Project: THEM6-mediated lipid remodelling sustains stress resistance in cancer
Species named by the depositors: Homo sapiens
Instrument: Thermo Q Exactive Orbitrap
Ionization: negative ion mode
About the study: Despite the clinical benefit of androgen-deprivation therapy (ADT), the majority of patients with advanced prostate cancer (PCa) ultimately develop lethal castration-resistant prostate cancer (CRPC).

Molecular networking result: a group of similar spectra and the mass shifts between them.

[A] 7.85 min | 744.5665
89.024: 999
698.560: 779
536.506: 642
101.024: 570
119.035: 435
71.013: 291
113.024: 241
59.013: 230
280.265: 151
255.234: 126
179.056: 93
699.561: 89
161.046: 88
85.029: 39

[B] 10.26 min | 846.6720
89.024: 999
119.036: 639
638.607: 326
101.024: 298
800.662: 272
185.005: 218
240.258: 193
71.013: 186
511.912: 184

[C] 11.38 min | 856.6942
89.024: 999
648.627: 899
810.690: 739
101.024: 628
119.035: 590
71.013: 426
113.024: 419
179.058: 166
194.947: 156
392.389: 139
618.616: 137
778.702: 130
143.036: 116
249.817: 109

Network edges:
B = A +C6H14O (102.105)
C = A +C8H16 (112.128)

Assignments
B: C47H92NO11-; most likely C46H91NO9 as [M+HCOO]-. No structure assigned.
A: Composition C41H78NO10-; not identified further.
C: Composition C49H94NO10-; not identified further.
